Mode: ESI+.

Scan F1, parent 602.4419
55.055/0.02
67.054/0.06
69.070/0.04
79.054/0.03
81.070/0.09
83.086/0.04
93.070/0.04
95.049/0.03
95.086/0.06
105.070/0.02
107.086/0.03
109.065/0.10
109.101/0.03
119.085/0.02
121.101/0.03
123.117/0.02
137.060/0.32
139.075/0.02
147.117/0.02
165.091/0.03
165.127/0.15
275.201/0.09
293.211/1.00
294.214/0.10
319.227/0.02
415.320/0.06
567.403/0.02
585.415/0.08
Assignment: Ion formula probably C36H60NO6+. Another ion of the same compound would help confirm this. Retention time: 8.0 min.
Peak assignments: 585.415 = C36H57O6+; 415.320 = C27H43O3+; 293.211 = C18H29O3+; 275.201 = C18H27O2+; 165.127 = C11H17O+; 137.060 = C8H9O2+; 109.065 = C7H9O+; 95.086 = C7H11+; 83.086 = C6H11+; 81.070 = C6H9+; 69.070 = C5H9+; 67.054 = C5H7+

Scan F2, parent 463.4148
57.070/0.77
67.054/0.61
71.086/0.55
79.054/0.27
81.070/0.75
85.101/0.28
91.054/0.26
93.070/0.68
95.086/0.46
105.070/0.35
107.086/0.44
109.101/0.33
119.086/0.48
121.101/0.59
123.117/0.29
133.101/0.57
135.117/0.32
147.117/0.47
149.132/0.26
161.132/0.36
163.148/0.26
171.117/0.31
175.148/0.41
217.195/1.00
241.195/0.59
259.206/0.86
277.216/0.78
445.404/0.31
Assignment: Ion formula probably C30H55O3+. Retention time: 9.5 min.
Peak assignments: 445.404 = C30H53O2+; 277.216 = C18H29O2+; 241.195 = C18H25+; 217.195 = C16H25+; 175.148 = C13H19+; 171.117 = C13H15+; 163.148 = C12H19+; 161.132 = C12H17+; 149.132 = C11H17+; 147.117 = C11H15+; 135.117 = C10H15+; 133.101 = C10H13+; 123.117 = C9H15+; 121.101 = C9H13+; 119.086 = C9H11+; 109.101 = C8H13+; 107.086 = C8H11+; 105.070 = C8H9+; 95.086 = C7H11+; 93.070 = C7H9+; 91.054 = C7H7+; 85.101 = C6H13+; 81.070 = C6H9+; 79.054 = C6H7+; 71.086 = C5H11+; 67.054 = C5H7+; 57.070 = C4H9+

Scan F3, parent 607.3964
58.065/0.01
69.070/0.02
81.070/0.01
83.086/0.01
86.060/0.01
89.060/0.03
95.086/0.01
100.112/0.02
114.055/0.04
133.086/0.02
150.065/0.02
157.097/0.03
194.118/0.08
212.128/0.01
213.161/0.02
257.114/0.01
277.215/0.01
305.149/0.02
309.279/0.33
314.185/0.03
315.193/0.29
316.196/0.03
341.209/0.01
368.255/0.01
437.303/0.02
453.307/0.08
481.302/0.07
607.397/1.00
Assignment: The ion is C36H56NaO6+. Another ion of the same compound would help confirm this. Retention time: 8.6 min.
Peak assignments: 607.397 = precursor; 437.303 = C27H42NaO3+; 341.209 = C20H30NaO3+; 315.193 = C18H28NaO3+; 314.185 = C18H27NaO3+•; 309.279 = C20H37O2+; 257.114 = C14H18NaO3+; 83.086 = C6H11+; 81.070 = C6H9+; 69.070 = C5H9+

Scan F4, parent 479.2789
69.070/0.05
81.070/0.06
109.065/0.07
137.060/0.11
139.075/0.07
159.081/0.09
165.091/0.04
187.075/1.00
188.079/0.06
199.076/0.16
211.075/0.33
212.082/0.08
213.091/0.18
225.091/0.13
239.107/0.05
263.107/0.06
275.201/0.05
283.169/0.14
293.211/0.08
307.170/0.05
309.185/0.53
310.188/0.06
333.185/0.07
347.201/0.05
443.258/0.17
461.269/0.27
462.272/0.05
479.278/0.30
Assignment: Ion formula probably C30H39O5+. Retention time: 7.8 min.
Peak assignments: 479.278 = precursor; 461.269 = C30H37O4+; 443.258 = C30H35O3+; 347.201 = C24H27O2+; 333.185 = C23H25O2+; 309.185 = C21H25O2+; 307.170 = C21H23O2+; 293.211 = C18H29O3+; 283.169 = C19H23O2+; 275.201 = C18H27O2+; 263.107 = C18H15O2+; 239.107 = C16H15O2+; 225.091 = C15H13O2+; 213.091 = C14H13O2+; 211.075 = C14H11O2+; 199.076 = C13H11O2+; 187.075 = C12H11O2+; 165.091 = C10H13O2+; 159.081 = C11H11O+; 139.075 = C8H11O2+; 137.060 = C8H9O2+; 109.065 = C7H9O+; 81.070 = C6H9+; 69.070 = C5H9+

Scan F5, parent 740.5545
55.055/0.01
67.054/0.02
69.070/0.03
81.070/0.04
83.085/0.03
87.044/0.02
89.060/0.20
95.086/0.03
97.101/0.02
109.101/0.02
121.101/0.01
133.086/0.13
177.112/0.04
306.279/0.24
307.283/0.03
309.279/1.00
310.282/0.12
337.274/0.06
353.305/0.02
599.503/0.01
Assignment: The ion is C38H78NO12+. Class: Fatty Acyls. Retention time: 8.4 min.
Peak assignments: 337.274 = C21H37O3+; 309.279 = C20H37O2+; 306.279 = C20H36NO+; 133.086 = C6H13O3+; 89.060 = C4H9O2+

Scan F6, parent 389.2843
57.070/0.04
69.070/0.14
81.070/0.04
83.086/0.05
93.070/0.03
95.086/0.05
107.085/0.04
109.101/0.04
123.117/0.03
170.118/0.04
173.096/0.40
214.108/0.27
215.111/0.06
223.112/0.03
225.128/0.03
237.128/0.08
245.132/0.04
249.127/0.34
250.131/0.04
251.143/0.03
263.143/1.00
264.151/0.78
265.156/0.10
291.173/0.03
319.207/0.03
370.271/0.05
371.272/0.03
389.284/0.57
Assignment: Ion formula probably C28H37O+. Another ion of the same compound would help confirm this. Retention time: 9.1 min.
Peak assignments: 389.284 = precursor; 264.151 = C19H20O+•; 263.143 = C19H19O+; 249.127 = C18H17O+; 237.128 = C17H17O+; 173.096 = C12H13O+; 95.086 = C7H11+; 83.086 = C6H11+; 81.070 = C6H9+; 69.070 = C5H9+; 57.070 = C4H9+

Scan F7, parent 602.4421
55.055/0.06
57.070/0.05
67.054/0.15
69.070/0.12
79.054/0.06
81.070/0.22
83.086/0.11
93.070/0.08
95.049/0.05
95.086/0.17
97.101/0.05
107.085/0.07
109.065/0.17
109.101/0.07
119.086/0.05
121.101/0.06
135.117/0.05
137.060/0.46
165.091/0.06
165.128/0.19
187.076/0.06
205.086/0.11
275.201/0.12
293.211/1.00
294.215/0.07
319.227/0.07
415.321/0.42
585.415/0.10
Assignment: Ion formula probably C36H60NO6+. Another ion of the same compound would help confirm this. Retention time: 8.7 min.
Peak assignments: 585.415 = C36H57O6+; 415.321 = C27H43O3+; 319.227 = C20H31O3+; 293.211 = C18H29O3+; 275.201 = C18H27O2+; 205.086 = C12H13O3+; 187.076 = C12H11O2+; 165.128 = C11H17O+; 165.091 = C10H13O2+; 137.060 = C8H9O2+; 135.117 = C10H15+; 121.101 = C9H13+; 119.086 = C9H11+; 109.101 = C8H13+; 109.065 = C7H9O+; 107.085 = C8H11+; 97.101 = C7H13+; 95.086 = C7H11+; 95.049 = C6H7O+; 93.070 = C7H9+; 83.086 = C6H11+; 81.070 = C6H9+; 79.054 = C6H7+; 69.070 = C5H9+; 67.054 = C5H7+; 57.070 = C4H9+; 55.055 = C4H7+

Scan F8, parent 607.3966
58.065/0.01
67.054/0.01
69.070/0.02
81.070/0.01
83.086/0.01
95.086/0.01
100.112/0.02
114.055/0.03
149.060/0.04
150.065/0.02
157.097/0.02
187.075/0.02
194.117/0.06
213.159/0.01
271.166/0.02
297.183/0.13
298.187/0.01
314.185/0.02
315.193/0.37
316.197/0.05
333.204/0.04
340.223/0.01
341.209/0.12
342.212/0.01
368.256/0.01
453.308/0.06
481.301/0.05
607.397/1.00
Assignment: The ion is C36H56NaO6+. Another ion of the same compound would help confirm this. Retention time: 7.8 min.
Peak assignments: 607.397 = precursor; 341.209 = C20H30NaO3+; 333.204 = C18H30NaO4+; 315.193 = C18H28NaO3+; 297.183 = C18H26NaO2+; 187.075 = C12H11O2+; 149.060 = C9H9O2+; 69.070 = C5H9+

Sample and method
Source: Alternaria
MS platform: Q Exactive
Preparation in this study: 3 weeks solid Cheerios culture, ethyl acetate extraction, resuspended in 9:1 methanol-water with sulfadimethoxine; Vanquish C18 (Kinetex) reverse phase, Q Exactive Plus, positive ESI.
Time: 3 weeks
Extract: ethyl acetate
Method: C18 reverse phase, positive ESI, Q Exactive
Material: fungal culture extract
Dataset: Chemical and Genetic Fungal Diversity
